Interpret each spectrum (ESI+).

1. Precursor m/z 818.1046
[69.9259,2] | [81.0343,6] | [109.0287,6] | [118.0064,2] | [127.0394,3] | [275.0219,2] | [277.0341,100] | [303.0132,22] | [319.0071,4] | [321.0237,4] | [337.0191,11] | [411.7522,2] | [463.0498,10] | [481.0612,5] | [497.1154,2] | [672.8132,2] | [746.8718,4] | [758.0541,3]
Likely formula C34H24O23 ([M+NH4]+, ion C34H28NO23+). (p = 0.96). RT 4.1 min.
Fragment ions: 81.0343 C5H5O+ | 109.0287 C6H5O2+ | 277.0341 C13H9O7+ | 337.0191 C14H9O10+ | 463.0498 C20H15O13+ | 481.0612 C20H17O14+

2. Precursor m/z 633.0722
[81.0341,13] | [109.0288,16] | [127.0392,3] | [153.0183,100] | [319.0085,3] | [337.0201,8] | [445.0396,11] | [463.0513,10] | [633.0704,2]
The ion is C27H21O18+. Likely class: Tannins. (p = 0.99). RT 4.2 min.
Fragment ions: 81.0341 C5H5O+ | 109.0288 C6H5O2+ | 153.0183 C7H5O4+ | 337.0201 C14H9O10+ | 445.0396 C20H13O12+ | 463.0513 C20H15O13+ | 633.0704 C27H21O18+ precursor

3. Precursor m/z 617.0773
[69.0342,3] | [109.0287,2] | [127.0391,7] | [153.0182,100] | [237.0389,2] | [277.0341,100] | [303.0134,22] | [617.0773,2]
The ion is C27H21O17+. (p = 0.99). RT 4.1 min.
Fragment ions: 153.0182 C7H5O4+ | 277.0341 C13H9O7+ | 617.0773 C27H21O17+ precursor

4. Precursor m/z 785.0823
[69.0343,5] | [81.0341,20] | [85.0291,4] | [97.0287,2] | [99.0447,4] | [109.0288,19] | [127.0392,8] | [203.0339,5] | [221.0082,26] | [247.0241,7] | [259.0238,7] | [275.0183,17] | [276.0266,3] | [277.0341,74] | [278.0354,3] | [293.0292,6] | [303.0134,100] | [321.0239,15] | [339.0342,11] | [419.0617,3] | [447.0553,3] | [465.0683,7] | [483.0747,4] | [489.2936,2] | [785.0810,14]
The ion is C34H25O22+. Likely class: Tannins. (p = 1.00). RT 4.1 min.
Fragment ions: 69.0343 C4H5O+ | 81.0341 C5H5O+ | 99.0447 C5H7O2+ | 109.0288 C6H5O2+ | 203.0339 C11H7O4+ | 247.0241 C12H7O6+ | 259.0238 C13H7O6+ | 275.0183 C13H7O7+ | 277.0341 C13H9O7+ | 293.0292 C13H9O8+ | 321.0239 C14H9O9+ | 339.0342 C14H11O10+ | 465.0683 C20H17O13+ | 785.0810 C34H25O22+ precursor

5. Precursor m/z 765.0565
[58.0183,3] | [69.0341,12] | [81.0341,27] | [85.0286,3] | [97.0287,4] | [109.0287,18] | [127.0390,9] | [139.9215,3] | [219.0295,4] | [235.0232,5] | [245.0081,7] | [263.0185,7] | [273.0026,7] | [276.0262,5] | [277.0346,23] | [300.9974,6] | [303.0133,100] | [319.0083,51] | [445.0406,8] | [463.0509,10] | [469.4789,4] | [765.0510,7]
The ion is C34H21O21+. (p = 0.98). RT 4.1 min.
Fragment ions: 69.0341 C4H5O+ | 81.0341 C5H5O+ | 109.0287 C6H5O2+ | 235.0232 C11H7O6+ | 263.0185 C12H7O7+ | 277.0346 C13H9O7+ | 445.0406 C20H13O12+ | 765.0510 C34H21O21+ precursor

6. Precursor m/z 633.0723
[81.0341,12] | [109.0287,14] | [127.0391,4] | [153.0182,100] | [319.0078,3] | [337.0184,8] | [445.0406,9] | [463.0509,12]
The ion is C27H21O18+. Likely class: Tannins. (p = 0.99). RT 4.2 min.
Fragment ions: 81.0341 C5H5O+ | 109.0287 C6H5O2+ | 153.0182 C7H5O4+ | 337.0184 C14H9O10+ | 445.0406 C20H13O12+ | 463.0509 C20H15O13+

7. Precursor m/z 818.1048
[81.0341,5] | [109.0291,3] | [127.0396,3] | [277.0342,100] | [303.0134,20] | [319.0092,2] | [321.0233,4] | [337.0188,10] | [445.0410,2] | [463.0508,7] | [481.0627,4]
Likely formula C34H24O23 ([M+NH4]+, ion C34H28NO23+). (p = 0.97). RT 4.3 min.
Fragment ions: 81.0341 C5H5O+ | 277.0342 C13H9O7+ | 337.0188 C14H9O10+ | 463.0508 C20H15O13+ | 481.0627 C20H17O14+

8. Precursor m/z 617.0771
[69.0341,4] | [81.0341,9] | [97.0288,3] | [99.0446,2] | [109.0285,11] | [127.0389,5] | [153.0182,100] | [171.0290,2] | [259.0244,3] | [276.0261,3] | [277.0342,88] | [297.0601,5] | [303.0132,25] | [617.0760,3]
The ion is C27H21O17+. Likely class: Tannins. (p = 0.99). RT 4.2 min.
Fragment ions: 69.0341 C4H5O+ | 81.0341 C5H5O+ | 109.0285 C6H5O2+ | 153.0182 C7H5O4+ | 277.0342 C13H9O7+ | 297.0601 C13H13O8+ | 617.0760 C27H21O17+ precursor

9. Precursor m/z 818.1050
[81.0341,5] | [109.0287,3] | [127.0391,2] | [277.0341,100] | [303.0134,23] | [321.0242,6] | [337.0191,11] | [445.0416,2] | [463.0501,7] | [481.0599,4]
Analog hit: Pedunculagin | O=CC1OC(=O)c2cc(O)c(O)c(O)c2-c2c(cc(O)c(O)c2O)C(=O)OC1C1OC(=O)c2cc(O)c(O)c(O)c2-c2c(cc(O)c(O)c2O)C(=O)OCC1O | [M+NH4]+ | delta +15.9949 | +O. Ion C34H28NO23+, neutral C34H24O23. The link is tentative. RT 4.2 min.
Fragment ions: 81.0341 C5H5O+ | 277.0341 C13H9O7+ | 481.0599 C20H17O14+

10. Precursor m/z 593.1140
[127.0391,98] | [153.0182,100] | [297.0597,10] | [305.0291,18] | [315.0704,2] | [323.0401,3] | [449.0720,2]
The ion is C26H25O16+. Likely class: Tannins. (p = 1.00). RT 4.2 min.
Fragment ions: 153.0182 C7H5O4+ | 297.0597 C13H13O8+ | 305.0291 C14H9O8+

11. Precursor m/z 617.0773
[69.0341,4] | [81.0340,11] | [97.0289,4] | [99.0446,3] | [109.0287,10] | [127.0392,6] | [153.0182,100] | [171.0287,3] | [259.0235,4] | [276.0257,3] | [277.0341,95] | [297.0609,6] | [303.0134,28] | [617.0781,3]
The ion is C27H21O17+. Likely class: Tannins. (p = 0.99). RT 4.2 min.
Fragment ions: 81.0340 C5H5O+ | 97.0289 C5H5O2+ | 109.0287 C6H5O2+ | 153.0182 C7H5O4+ | 277.0341 C13H9O7+ | 297.0609 C13H13O8+ | 617.0781 C27H21O17+ precursor

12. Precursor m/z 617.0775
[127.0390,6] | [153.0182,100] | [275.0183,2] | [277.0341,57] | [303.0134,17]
The ion is C27H21O17+. (p = 0.99). RT 4.0 min.
Fragment ions: 153.0182 C7H5O4+ | 277.0341 C13H9O7+

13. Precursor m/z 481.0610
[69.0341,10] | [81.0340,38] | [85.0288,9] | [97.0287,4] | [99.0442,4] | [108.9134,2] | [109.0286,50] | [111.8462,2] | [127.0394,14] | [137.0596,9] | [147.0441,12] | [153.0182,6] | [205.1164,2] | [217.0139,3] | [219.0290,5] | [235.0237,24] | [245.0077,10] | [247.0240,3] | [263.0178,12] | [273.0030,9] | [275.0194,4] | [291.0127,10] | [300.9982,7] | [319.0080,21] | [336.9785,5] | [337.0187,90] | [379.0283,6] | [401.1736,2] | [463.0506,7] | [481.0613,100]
The ion is C20H17O14+. Likely class: Tannins. (p = 0.96). RT 4.1 min.
Fragment ions: 69.0341 C4H5O+ | 81.0340 C5H5O+ | 85.0288 C4H5O2+ | 97.0287 C5H5O2+ | 99.0442 C5H7O2+ | 109.0286 C6H5O2+ | 137.0596 C8H9O2+ | 147.0441 C9H7O2+ | 153.0182 C7H5O4+ | 219.0290 C11H7O5+ | 235.0237 C11H7O6+ | 263.0178 C12H7O7+ | 291.0127 C13H7O8+ | 337.0187 C14H9O10+ | 379.0283 C16H11O11+ | 463.0506 C20H15O13+ | 481.0613 C20H17O14+ precursor

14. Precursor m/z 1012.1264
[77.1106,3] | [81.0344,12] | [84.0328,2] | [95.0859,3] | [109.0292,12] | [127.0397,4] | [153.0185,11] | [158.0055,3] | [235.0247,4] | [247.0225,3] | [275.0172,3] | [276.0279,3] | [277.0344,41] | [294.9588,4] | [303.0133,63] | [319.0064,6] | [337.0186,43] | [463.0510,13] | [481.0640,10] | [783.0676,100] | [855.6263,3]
The ion is C43H34NO28+. Another ion of the same compound would help confirm this. (p = 0.97). RT 4.3 min.
Fragment ions: 81.0344 C5H5O+ | 109.0292 C6H5O2+ | 153.0185 C7H5O4+ | 235.0247 C11H7O6+ | 277.0344 C13H9O7+ | 337.0186 C14H9O10+ | 463.0510 C20H15O13+ | 783.0676 C34H23O22+

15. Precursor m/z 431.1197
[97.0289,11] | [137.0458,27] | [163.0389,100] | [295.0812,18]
Likely formula C19H18N4O8 ([M+H]+, ion C19H19N4O8+). (p = 0.99). RT 4.2 min.
Fragment ions: 97.0289 C5H5O2+ | 137.0458 C5H5N4O+ | 163.0389 C9H7O3+ | 295.0812 C14H15O7+

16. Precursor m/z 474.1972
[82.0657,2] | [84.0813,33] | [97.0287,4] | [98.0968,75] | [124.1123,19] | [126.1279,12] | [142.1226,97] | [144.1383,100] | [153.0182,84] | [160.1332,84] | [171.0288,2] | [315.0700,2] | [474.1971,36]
Ion formula probably C21H32NO11+. Another ion of the same compound would help confirm this. (p = 0.80). RT 4.1 min.
Fragment ions: 84.0813 C5H10N+ | 98.0968 C6H12N+ | 124.1123 C8H14N+ | 126.1279 C8H16N+ | 142.1226 C8H16NO+ | 144.1383 C8H18NO+ | 153.0182 C7H5O4+ | 160.1332 C8H18NO2+ | 474.1971 C21H32NO11+ precursor

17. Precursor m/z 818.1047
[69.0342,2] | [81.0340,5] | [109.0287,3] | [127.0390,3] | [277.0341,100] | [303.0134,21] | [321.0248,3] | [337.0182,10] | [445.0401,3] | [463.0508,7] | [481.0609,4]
Likely formula C34H24O23 ([M+NH4]+, ion C34H28NO23+). Likely class: Tannins. (p = 0.97). RT 4.3 min.
Fragment ions: 81.0340 C5H5O+ | 277.0341 C13H9O7+ | 337.0182 C14H9O10+ | 463.0508 C20H15O13+

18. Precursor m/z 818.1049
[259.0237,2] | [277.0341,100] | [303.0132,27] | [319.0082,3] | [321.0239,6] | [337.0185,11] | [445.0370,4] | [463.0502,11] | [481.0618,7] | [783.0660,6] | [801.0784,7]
Likely formula C34H24O23 ([M+NH4]+, ion C34H28NO23+). Likely class: Tannins. (p = 0.96). RT 4.2 min.
Fragment ions: 277.0341 C13H9O7+ | 321.0239 C14H9O9+ | 337.0185 C14H9O10+ | 463.0502 C20H15O13+ | 481.0618 C20H17O14+ | 783.0660 C34H23O22+ | 801.0784 C34H25O23+

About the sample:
Species: Punica granatum
Instrument: Orbitrap Fusion
Sample: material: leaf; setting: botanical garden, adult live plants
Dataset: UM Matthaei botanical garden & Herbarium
